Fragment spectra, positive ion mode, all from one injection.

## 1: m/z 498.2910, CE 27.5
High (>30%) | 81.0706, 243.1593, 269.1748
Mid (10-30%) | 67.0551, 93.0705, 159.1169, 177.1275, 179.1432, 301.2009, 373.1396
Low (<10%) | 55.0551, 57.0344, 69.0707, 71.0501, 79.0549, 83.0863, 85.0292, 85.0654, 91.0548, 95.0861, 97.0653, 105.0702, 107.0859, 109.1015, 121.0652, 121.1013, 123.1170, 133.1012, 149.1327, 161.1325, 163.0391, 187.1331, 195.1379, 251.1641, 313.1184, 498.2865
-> Likely formula C22H40O11 ([M+NH4]+, ion C22H44NO11+). (p = 0.96).
Fragment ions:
- 498.2865 = C22H44NO11+ precursor
- 301.2009 = C16H29O5+ (loss of C6H15NO6)
- 269.1748 = C15H25O4+
- 251.1641 = C15H23O3+
- 243.1593 = C13H23O4+
- 187.1331 = C10H19O3+
- 179.1432 = C12H19O+
- 177.1275 = C12H17O+
- 161.1325 = C12H17+
- 159.1169 = C12H15+
- 149.1327 = C11H17+
- 133.1012 = C10H13+
- 123.1170 = C9H15+
- 121.0652 = C8H9O+
- 107.0859 = C8H11+
- 97.0653 = C6H9O+
- 95.0861 = C7H11+
- 93.0705 = C7H9+
- 91.0548 = C7H7+
- 85.0654 = C5H9O+
- 83.0863 = C6H11+
- 81.0706 = C6H9+
- 79.0549 = C6H7+
- 71.0501 = C4H7O+
- 67.0551 = C5H7+
- 57.0344 = C3H5O+
- 55.0551 = C4H7+

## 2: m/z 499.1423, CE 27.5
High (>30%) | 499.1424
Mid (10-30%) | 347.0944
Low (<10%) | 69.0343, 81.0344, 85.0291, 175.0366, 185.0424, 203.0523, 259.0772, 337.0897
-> Likely formula C20H28O13 ([M+Na]+, ion C20H28NaO13+). Likely class: Organooxygen compounds. (p = 0.97).
Fragment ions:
- 499.1424 = C20H28NaO13+ precursor
- 347.0944 = C12H20NaO10+ (loss of C8H8O3)
- 337.0897 = C14H18NaO8+ (loss of C6H10O5)
- 203.0523 = C6H12NaO6+
- 185.0424 = C6H10NaO5+
- 175.0366 = C8H8NaO3+
- 85.0291 = C4H5O2+
- 81.0344 = C5H5O+
- 69.0343 = C4H5O+

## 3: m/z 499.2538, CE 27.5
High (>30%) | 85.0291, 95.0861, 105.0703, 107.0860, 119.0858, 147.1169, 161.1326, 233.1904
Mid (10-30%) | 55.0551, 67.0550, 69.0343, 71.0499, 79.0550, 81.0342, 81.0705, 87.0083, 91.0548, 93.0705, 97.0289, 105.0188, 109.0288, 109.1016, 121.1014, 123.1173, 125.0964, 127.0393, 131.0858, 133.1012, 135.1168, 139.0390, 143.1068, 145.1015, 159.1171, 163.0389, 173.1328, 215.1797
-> Composition C25H39O10+; not identified further. (p = 0.97).
Fragment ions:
- 233.1904 = C16H25O+
- 215.1797 = C16H23+
- 173.1328 = C13H17+
- 163.0389 = C9H7O3+
- 161.1326 = C12H17+
- 159.1171 = C12H15+
- 147.1169 = C11H15+
- 145.1015 = C11H13+
- 143.1068 = C8H15O2+
- 139.0390 = C7H7O3+
- 135.1168 = C10H15+
- 133.1012 = C10H13+
- 131.0858 = C10H11+
- 127.0393 = C6H7O3+
- 125.0964 = C8H13O+
- 123.1173 = C9H15+
- 121.1014 = C9H13+
- 119.0858 = C9H11+
- 109.1016 = C8H13+
- 109.0288 = C6H5O2+
- 107.0860 = C8H11+
- 105.0703 = C8H9+
- 105.0188 = C3H5O4+
- 97.0289 = C5H5O2+
- 95.0861 = C7H11+
- 93.0705 = C7H9+
- 91.0548 = C7H7+
- 87.0083 = C3H3O3+
- 85.0291 = C4H5O2+
- 81.0705 = C6H9+
- 81.0342 = C5H5O+
- 79.0550 = C6H7+
- 71.0499 = C4H7O+
- 69.0343 = C4H5O+
- 67.0550 = C5H7+
- 55.0551 = C4H7+

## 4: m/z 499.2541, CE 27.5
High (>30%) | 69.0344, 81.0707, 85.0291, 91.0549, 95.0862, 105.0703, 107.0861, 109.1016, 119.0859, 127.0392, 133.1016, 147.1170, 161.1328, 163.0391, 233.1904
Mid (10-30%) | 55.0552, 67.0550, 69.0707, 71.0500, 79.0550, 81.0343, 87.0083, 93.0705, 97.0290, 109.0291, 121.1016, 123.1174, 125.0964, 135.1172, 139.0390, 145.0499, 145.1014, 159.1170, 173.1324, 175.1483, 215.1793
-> Composition C25H39O10+; not identified further. (p = 0.97).
Fragment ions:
- 233.1904 = C16H25O+
- 215.1793 = C16H23+
- 175.1483 = C13H19+
- 173.1324 = C13H17+
- 163.0391 = C9H7O3+
- 161.1328 = C12H17+
- 159.1170 = C12H15+
- 147.1170 = C11H15+
- 145.1014 = C11H13+
- 145.0499 = C6H9O4+
- 139.0390 = C7H7O3+
- 135.1172 = C10H15+
- 133.1016 = C10H13+
- 127.0392 = C6H7O3+
- 125.0964 = C8H13O+
- 123.1174 = C9H15+
- 121.1016 = C9H13+
- 119.0859 = C9H11+
- 109.1016 = C8H13+
- 109.0291 = C6H5O2+
- 107.0861 = C8H11+
- 105.0703 = C8H9+
- 97.0290 = C5H5O2+
- 95.0862 = C7H11+
- 93.0705 = C7H9+
- 91.0549 = C7H7+
- 87.0083 = C3H3O3+
- 85.0291 = C4H5O2+
- 81.0707 = C6H9+
- 81.0343 = C5H5O+
- 79.0550 = C6H7+
- 71.0500 = C4H7O+
- 69.0707 = C5H9+
- 69.0344 = C4H5O+
- 67.0550 = C5H7+
- 55.0552 = C4H7+

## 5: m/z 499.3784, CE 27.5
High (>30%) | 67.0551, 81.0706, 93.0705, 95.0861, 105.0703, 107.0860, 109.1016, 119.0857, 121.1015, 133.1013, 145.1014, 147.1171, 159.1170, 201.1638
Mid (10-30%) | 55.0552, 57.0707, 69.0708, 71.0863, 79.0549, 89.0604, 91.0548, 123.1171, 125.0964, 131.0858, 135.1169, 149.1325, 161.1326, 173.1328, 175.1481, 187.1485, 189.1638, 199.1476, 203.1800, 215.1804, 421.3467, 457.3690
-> Composition C32H51O4+; not identified further. (p = 1.00).
Fragment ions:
- 457.3690 = C30H49O3+ (loss of C2H2O)
- 421.3467 = C30H45O+ (loss of C2H6O3)
- 215.1804 = C16H23+
- 203.1800 = C15H23+
- 201.1638 = C15H21+
- 199.1476 = C15H19+
- 189.1638 = C14H21+
- 187.1485 = C14H19+
- 175.1481 = C13H19+
- 173.1328 = C13H17+
- 161.1326 = C12H17+
- 159.1170 = C12H15+
- 149.1325 = C11H17+
- 147.1171 = C11H15+
- 145.1014 = C11H13+
- 135.1169 = C10H15+
- 133.1013 = C10H13+
- 131.0858 = C10H11+
- 125.0964 = C8H13O+
- 123.1171 = C9H15+
- 121.1015 = C9H13+
- 119.0857 = C9H11+
- 109.1016 = C8H13+
- 107.0860 = C8H11+
- 105.0703 = C8H9+
- 95.0861 = C7H11+
- 93.0705 = C7H9+
- 91.0548 = C7H7+
- 81.0706 = C6H9+
- 79.0549 = C6H7+
- 71.0863 = C5H11+
- 69.0708 = C5H9+
- 67.0551 = C5H7+
- 57.0707 = C4H9+
- 55.0552 = C4H7+

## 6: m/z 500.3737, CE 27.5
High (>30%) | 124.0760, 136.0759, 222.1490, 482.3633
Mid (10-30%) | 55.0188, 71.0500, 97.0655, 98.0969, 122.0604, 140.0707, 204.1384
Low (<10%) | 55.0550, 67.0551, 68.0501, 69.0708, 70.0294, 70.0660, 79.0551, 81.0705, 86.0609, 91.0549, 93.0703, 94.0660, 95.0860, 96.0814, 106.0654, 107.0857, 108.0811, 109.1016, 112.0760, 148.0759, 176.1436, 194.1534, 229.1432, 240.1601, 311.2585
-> Composition C31H50NO4+; not identified further. (p = 0.93).
Fragment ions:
- 482.3633 = C31H48NO3+ (loss of H2O)
- 222.1490 = C13H20NO2+
- 204.1384 = C13H18NO+
- 194.1534 = C12H20NO+
- 176.1436 = C12H18N+
- 140.0707 = C7H10NO2+
- 136.0759 = C8H10NO+
- 124.0760 = C7H10NO+
- 122.0604 = C7H8NO+
- 108.0811 = C7H10N+
- 106.0654 = C7H8N+
- 98.0969 = C6H12N+
- 97.0655 = C6H9O+
- 96.0814 = C6H10N+
- 93.0703 = C7H9+
- 81.0705 = C6H9+
- 79.0551 = C6H7+
- 71.0500 = C4H7O+
- 70.0660 = C4H8N+
- 69.0708 = C5H9+
- 67.0551 = C5H7+
- 55.0188 = C3H3O+

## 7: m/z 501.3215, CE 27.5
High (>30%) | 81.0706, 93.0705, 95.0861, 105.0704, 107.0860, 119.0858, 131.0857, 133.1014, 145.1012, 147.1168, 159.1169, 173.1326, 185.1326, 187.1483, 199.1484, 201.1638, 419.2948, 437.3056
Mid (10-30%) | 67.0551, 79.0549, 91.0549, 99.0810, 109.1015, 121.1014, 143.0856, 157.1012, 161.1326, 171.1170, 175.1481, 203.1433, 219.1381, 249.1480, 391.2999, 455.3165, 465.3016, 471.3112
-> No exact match. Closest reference: ilexgeninA, CC1CCC2(C(=O)O)CCC3(C)C(=CCC4C5(C)CCC(O)C(C)(C(=O)O)C5CCC43C)C2C1(C)O ([M+H]+ 503.3367), shifted by -2.0157 (-H2). 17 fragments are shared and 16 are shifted. That gives C30H44O6 ([M+H]+). Treat the relationship as a lead only. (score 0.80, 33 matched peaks).
Fragment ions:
- 465.3016 = C30H41O4+ (loss of 2 H2O)
- 437.3056 = C29H41O3+ (loss of CH2O2 + H2O)
- 419.2948 = C29H39O2+ (loss of CH6O4)
- 391.2999 = C28H39O+ (loss of C2H6O5)
- 219.1381 = C14H19O2+
- 201.1638 = C15H21+
- 199.1484 = C15H19+
- 187.1483 = C14H19+
- 185.1326 = C14H17+
- 175.1481 = C13H19+
- 173.1326 = C13H17+
- 171.1170 = C13H15+
- 161.1326 = C12H17+
- 159.1169 = C12H15+
- 157.1012 = C12H13+
- 147.1168 = C11H15+
- 145.1012 = C11H13+
- 143.0856 = C11H11+
- 133.1014 = C10H13+
- 131.0857 = C10H11+
- 121.1014 = C9H13+
- 119.0858 = C9H11+
- 109.1015 = C8H13+
- 107.0860 = C8H11+
- 105.0704 = C8H9+
- 95.0861 = C7H11+
- 93.0705 = C7H9+
- 91.0549 = C7H7+
- 81.0706 = C6H9+
- 79.0549 = C6H7+

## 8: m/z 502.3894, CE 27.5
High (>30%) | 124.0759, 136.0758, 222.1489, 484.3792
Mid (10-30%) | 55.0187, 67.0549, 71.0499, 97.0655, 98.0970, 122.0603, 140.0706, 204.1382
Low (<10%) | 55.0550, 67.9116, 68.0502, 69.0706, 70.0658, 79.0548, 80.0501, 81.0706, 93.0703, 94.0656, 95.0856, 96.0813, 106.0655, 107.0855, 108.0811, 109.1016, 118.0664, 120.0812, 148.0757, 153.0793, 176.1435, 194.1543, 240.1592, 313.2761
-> Composition C31H52NO4+; not identified further. (p = 0.99).
Fragment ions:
- 484.3792 = C31H50NO3+ (loss of H2O)
- 240.1592 = C13H22NO3+
- 222.1489 = C13H20NO2+
- 204.1382 = C13H18NO+
- 194.1543 = C12H20NO+
- 176.1435 = C12H18N+
- 140.0706 = C7H10NO2+
- 136.0758 = C8H10NO+
- 124.0759 = C7H10NO+
- 122.0603 = C7H8NO+
- 120.0812 = C8H10N+
- 109.1016 = C8H13+
- 108.0811 = C7H10N+
- 106.0655 = C7H8N+
- 98.0970 = C6H12N+
- 97.0655 = C6H9O+
- 96.0813 = C6H10N+
- 94.0656 = C6H8N+
- 81.0706 = C6H9+
- 79.0548 = C6H7+
- 71.0499 = C4H7O+
- 70.0658 = C4H8N+
- 69.0706 = C5H9+
- 67.0549 = C5H7+
- 55.0550 = C4H7+
- 55.0187 = C3H3O+

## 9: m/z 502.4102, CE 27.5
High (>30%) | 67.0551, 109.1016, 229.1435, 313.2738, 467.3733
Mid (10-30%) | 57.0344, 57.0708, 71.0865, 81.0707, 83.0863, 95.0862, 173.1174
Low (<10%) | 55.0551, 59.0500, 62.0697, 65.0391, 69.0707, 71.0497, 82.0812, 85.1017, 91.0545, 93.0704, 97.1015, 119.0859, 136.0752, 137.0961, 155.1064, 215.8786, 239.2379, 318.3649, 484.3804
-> Best ion formula, uncertain: C28H56NO6+.
Fragment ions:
- 467.3733 = C28H51O5+ (loss of H2O + NH3)
- 313.2738 = C19H37O3+ (loss of C9H19NO3)
- 229.1435 = C12H21O4+
- 173.1174 = C9H17O3+
- 155.1064 = C9H15O2+
- 119.0859 = C9H11+
- 109.1016 = C8H13+
- 95.0862 = C7H11+
- 85.1017 = C6H13+
- 83.0863 = C6H11+
- 81.0707 = C6H9+
- 71.0865 = C5H11+
- 69.0707 = C5H9+
- 67.0551 = C5H7+
- 59.0500 = C3H7O+
- 57.0708 = C4H9+
- 57.0344 = C3H5O+
- 55.0551 = C4H7+

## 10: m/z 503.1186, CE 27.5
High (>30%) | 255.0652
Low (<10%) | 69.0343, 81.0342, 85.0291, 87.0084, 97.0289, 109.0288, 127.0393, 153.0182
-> Composition C24H23O12+; not identified further. Likely class: Isoflavonoids. (p = 1.00).
Fragment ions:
- 255.0652 = C15H11O4+

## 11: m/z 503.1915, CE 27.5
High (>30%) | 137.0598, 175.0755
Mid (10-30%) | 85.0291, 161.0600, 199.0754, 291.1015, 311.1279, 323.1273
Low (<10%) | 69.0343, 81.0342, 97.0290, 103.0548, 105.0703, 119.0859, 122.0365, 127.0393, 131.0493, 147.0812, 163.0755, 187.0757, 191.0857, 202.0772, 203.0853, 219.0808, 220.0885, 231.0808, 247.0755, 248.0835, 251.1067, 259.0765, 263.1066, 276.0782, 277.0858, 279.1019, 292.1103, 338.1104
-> Composition C26H31O10+; not identified further. (p = 1.00).
Fragment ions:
- 323.1273 = C20H19O4+ (loss of C6H12O6)
- 311.1279 = C19H19O4+ (loss of C7H12O6)
- 291.1015 = C19H15O3+
- 279.1019 = C18H15O3+
- 263.1066 = C18H15O2+
- 259.0765 = C18H11O2+
- 251.1067 = C17H15O2+
- 231.0808 = C17H11O+
- 219.0808 = C16H11O+
- 203.0853 = C16H11+
- 199.0754 = C13H11O2+
- 191.0857 = C15H11+
- 187.0757 = C12H11O2+
- 175.0755 = C11H11O2+
- 163.0755 = C10H11O2+
- 161.0600 = C10H9O2+
- 147.0812 = C10H11O+
- 137.0598 = C8H9O2+
- 131.0493 = C9H7O+
- 127.0393 = C6H7O3+
- 97.0290 = C5H5O2+
- 85.0291 = C4H5O2+
- 81.0342 = C5H5O+
- 69.0343 = C4H5O+

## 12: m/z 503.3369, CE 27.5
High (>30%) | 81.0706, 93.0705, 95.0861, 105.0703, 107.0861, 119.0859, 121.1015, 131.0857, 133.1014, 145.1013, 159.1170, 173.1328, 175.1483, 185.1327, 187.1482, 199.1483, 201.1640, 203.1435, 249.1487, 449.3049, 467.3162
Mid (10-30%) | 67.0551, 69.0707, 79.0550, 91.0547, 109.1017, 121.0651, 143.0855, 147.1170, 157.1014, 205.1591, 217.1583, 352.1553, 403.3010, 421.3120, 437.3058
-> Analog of Platicodigenin (CC1(C)CCC2(C(=O)O)C(O)CC3(C)C(=CCC4C5(C)CC(O)C(O)C(CO)(CO)C5CCC43C)C2C1); mass difference -18.0106, -H2O. (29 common, 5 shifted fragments) That gives C30H47O6+. Probably water lost: an anhydro form, or an in-source dehydration ion of the same compound; the site is not known. Treat the relationship as a lead only. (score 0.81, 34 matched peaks).
Fragment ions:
- 467.3162 = C30H43O4+ (loss of 2 H2O)
- 449.3049 = C30H41O3+ (loss of 3 H2O)
- 437.3058 = C29H41O3+ (loss of CH6O3)
- 421.3120 = C29H41O2+ (loss of CH6O4)
- 403.3010 = C29H39O+ (loss of CH8O5)
- 205.1591 = C14H21O+
- 203.1435 = C14H19O+
- 199.1483 = C15H19+
- 187.1482 = C14H19+
- 185.1327 = C14H17+
- 175.1483 = C13H19+
- 173.1328 = C13H17+
- 159.1170 = C12H15+
- 157.1014 = C12H13+
- 147.1170 = C11H15+
- 145.1013 = C11H13+
- 143.0855 = C11H11+
- 133.1014 = C10H13+
- 131.0857 = C10H11+
- 121.1015 = C9H13+
- 119.0859 = C9H11+
- 109.1017 = C8H13+
- 107.0861 = C8H11+
- 105.0703 = C8H9+
- 95.0861 = C7H11+
- 93.0705 = C7H9+
- 91.0547 = C7H7+
- 81.0706 = C6H9+
- 79.0550 = C6H7+
- 67.0551 = C5H7+

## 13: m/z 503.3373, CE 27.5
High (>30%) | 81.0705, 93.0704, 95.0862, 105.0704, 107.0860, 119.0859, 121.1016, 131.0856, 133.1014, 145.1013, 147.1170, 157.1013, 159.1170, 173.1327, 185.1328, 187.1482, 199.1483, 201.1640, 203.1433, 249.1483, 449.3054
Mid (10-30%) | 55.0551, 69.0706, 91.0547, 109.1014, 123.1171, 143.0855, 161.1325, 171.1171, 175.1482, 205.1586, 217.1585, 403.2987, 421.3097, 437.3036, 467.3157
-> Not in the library, but it fragments like Platicodigenin (CC1(C)CCC2(C(=O)O)C(O)CC3(C)C(=CCC4C5(C)CC(O)C(O)C(CO)(CO)C5CCC43C)C2C1) offset by -18.0106 = -H2O. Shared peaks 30, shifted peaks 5. Ion formula C30H47O6+. Probably water lost: an anhydro form, or an in-source dehydration ion of the same compound; the site is not known. Treat the relationship as a lead only. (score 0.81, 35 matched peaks).
Fragment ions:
- 467.3157 = C30H43O4+ (loss of 2 H2O)
- 449.3054 = C30H41O3+ (loss of 3 H2O)
- 421.3097 = C29H41O2+ (loss of CH6O4)
- 205.1586 = C14H21O+
- 203.1433 = C14H19O+
- 199.1483 = C15H19+
- 187.1482 = C14H19+
- 185.1328 = C14H17+
- 175.1482 = C13H19+
- 173.1327 = C13H17+
- 171.1171 = C13H15+
- 161.1325 = C12H17+
- 159.1170 = C12H15+
- 157.1013 = C12H13+
- 147.1170 = C11H15+
- 145.1013 = C11H13+
- 143.0855 = C11H11+
- 133.1014 = C10H13+
- 131.0856 = C10H11+
- 121.1016 = C9H13+
- 119.0859 = C9H11+
- 109.1014 = C8H13+
- 107.0860 = C8H11+
- 105.0704 = C8H9+
- 95.0862 = C7H11+
- 93.0704 = C7H9+
- 91.0547 = C7H7+
- 81.0705 = C6H9+
- 55.0551 = C4H7+

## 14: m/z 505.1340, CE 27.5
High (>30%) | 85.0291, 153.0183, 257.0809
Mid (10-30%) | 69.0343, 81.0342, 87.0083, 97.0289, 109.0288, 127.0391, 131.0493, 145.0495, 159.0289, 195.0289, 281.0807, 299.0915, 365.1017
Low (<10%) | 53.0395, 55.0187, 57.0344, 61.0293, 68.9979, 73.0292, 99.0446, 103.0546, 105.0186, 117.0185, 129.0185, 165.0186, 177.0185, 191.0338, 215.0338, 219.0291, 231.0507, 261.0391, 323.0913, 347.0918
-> Likely formula C24H24O12 ([M+H]+, ion C24H25O12+). (p = 0.97).
Fragment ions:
- 365.1017 = C21H17O6+ (loss of C3H8O6)
- 323.0913 = C19H15O5+ (loss of C5H10O7)
- 299.0915 = C17H15O5+
- 281.0807 = C17H13O4+
- 261.0391 = C13H9O6+
- 257.0809 = C15H13O4+
- 219.0291 = C11H7O5+
- 195.0289 = C9H7O5+
- 191.0338 = C10H7O4+
- 177.0185 = C9H5O4+
- 159.0289 = C6H7O5+
- 153.0183 = C7H5O4+
- 145.0495 = C6H9O4+
- 131.0493 = C9H7O+
- 127.0391 = C6H7O3+
- 109.0288 = C6H5O2+
- 105.0186 = C3H5O4+
- 103.0546 = C8H7+
- 99.0446 = C5H7O2+
- 97.0289 = C5H5O2+
- 87.0083 = C3H3O3+
- 85.0291 = C4H5O2+
- 81.0342 = C5H5O+
- 73.0292 = C3H5O2+
- 69.0343 = C4H5O+
- 57.0344 = C3H5O+
- 55.0187 = C3H3O+
Candidates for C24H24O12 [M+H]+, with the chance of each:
- O=C(O)CC(=O)OCC1OC(Oc2cc(O)c3c(c2)OC(c2ccccc2)CC3=O)C(O)C(O)C1O (in silico) (0.18)
- O=C(O)CC(=O)OCC1OC(Oc2cc(O)cc3c2C(=O)CC(c2ccccc2)O3)C(O)C(O)C1O (in silico) (0.03)
- not listed (0.79)

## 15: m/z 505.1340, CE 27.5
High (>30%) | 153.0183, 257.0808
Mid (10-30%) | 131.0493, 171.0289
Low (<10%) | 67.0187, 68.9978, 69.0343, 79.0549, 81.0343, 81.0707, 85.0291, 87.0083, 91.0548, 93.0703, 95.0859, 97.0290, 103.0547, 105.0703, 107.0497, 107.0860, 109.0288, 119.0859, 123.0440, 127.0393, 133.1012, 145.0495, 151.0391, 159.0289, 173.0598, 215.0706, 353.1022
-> Level 3: related to the [M+H]+ ion of 6''-Malonylcosmosiin, O=C(O)CC(=O)OCC1OC(Oc2cc(O)c3c(=O)cc(-c4ccc(O)cc4)oc3c2)C(O)C(O)C1O, with +H2 -O (-13.9793 Da). 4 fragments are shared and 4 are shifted. That gives C24H24O12 ([M+H]+). Treat the relationship as a lead only. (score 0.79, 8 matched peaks).
Fragment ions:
- 257.0808 = C15H13O4+
- 215.0706 = C13H11O3+
- 173.0598 = C11H9O2+
- 171.0289 = C7H7O5+
- 153.0183 = C7H5O4+
- 131.0493 = C9H7O+
- 107.0497 = C7H7O+
- 105.0703 = C8H9+
- 97.0290 = C5H5O2+
- 91.0548 = C7H7+
- 69.0343 = C4H5O+
- 68.9978 = C3HO2+
- 67.0187 = C4H3O+

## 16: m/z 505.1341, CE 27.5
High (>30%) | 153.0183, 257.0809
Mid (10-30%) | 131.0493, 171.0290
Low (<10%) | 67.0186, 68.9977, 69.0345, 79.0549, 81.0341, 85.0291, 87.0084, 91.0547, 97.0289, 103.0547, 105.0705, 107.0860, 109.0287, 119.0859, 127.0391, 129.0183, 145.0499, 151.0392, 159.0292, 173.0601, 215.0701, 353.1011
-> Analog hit: 6''-Malonylcosmosiin | O=C(O)CC(=O)OCC1OC(Oc2cc(O)c3c(=O)cc(-c4ccc(O)cc4)oc3c2)C(O)C(O)C1O | [M+H]+ | delta -13.9793 | +H2 -O. (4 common, 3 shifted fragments) Likely C24H24O12, observed as [M+H]+. Reads as a carbonyl reduced to CH2. The scaffold is a hypothesis. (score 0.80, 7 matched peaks).
Fragment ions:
- 257.0809 = C15H13O4+
- 215.0701 = C13H11O3+
- 173.0601 = C11H9O2+
- 171.0290 = C7H7O5+
- 153.0183 = C7H5O4+
- 131.0493 = C9H7O+
- 105.0705 = C8H9+
- 97.0289 = C5H5O2+
- 91.0547 = C7H7+
- 69.0345 = C4H5O+
- 68.9977 = C3HO2+
- 67.0186 = C4H3O+

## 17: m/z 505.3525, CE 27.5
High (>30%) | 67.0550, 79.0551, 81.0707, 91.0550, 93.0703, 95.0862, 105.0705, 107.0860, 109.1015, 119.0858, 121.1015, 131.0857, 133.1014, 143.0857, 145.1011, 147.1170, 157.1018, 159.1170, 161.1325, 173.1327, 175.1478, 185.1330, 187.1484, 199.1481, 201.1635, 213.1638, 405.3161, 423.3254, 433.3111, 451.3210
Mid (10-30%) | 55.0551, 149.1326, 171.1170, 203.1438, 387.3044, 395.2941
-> Level 3: related to the [M+H]+ ion of Gymnemagenin, CC1(C)CC2C3=CCC4C5(C)CCC(O)C(C)(CO)C5CCC4(C)C3(C)CC(O)C2(CO)C(O)C1O, with -H2 (-2.0157 Da). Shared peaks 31, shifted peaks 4. So [M+H]+ of C30H48O6. The formula is firmer than the structure. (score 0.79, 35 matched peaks).
Fragment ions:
- 203.1438 = C14H19O+
- 201.1635 = C15H21+
- 199.1481 = C15H19+
- 187.1484 = C14H19+
- 185.1330 = C14H17+
- 175.1478 = C13H19+
- 173.1327 = C13H17+
- 171.1170 = C13H15+
- 161.1325 = C12H17+
- 159.1170 = C12H15+
- 157.1018 = C12H13+
- 149.1326 = C11H17+
- 147.1170 = C11H15+
- 145.1011 = C11H13+
- 143.0857 = C11H11+
- 133.1014 = C10H13+
- 131.0857 = C10H11+
- 121.1015 = C9H13+
- 119.0858 = C9H11+
- 109.1015 = C8H13+
- 107.0860 = C8H11+
- 105.0705 = C8H9+
- 95.0862 = C7H11+
- 93.0703 = C7H9+
- 91.0550 = C7H7+
- 81.0707 = C6H9+
- 79.0551 = C6H7+
- 67.0550 = C5H7+
- 55.0551 = C4H7+

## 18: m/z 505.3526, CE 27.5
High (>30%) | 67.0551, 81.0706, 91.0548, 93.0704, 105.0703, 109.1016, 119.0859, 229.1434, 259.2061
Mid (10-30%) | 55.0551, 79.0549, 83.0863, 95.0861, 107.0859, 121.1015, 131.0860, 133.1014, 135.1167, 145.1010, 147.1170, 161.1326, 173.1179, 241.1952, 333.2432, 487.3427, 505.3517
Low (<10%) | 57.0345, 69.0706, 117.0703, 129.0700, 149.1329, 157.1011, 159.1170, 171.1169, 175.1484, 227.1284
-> Composition C30H49O6+; not identified further. (p = 0.99).
Fragment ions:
- 505.3517 = C30H49O6+ precursor
- 487.3427 = C30H47O5+ (loss of H2O)
- 333.2432 = C21H33O3+ (loss of C9H16O3)
- 259.2061 = C18H27O+
- 241.1952 = C18H25+
- 229.1434 = C12H21O4+
- 227.1284 = C12H19O4+
- 175.1484 = C13H19+
- 173.1179 = C9H17O3+
- 171.1169 = C13H15+
- 161.1326 = C12H17+
- 159.1170 = C12H15+
- 157.1011 = C12H13+
- 149.1329 = C11H17+
- 147.1170 = C11H15+
- 145.1010 = C11H13+
- 135.1167 = C10H15+
- 133.1014 = C10H13+
- 131.0860 = C10H11+
- 129.0700 = C10H9+
- 121.1015 = C9H13+
- 119.0859 = C9H11+
- 117.0703 = C9H9+
- 109.1016 = C8H13+
- 107.0859 = C8H11+
- 105.0703 = C8H9+
- 95.0861 = C7H11+
- 93.0704 = C7H9+
- 91.0548 = C7H7+
- 83.0863 = C6H11+
- 81.0706 = C6H9+
- 79.0549 = C6H7+
- 69.0706 = C5H9+
- 67.0551 = C5H7+
- 57.0345 = C3H5O+
- 55.0551 = C4H7+

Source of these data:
Study organism: Coffea arabica
Mass spectrometer: Q Exactive
Dataset: Reference metabolome of Coffea arabica, several tissues, redundant spectra removed
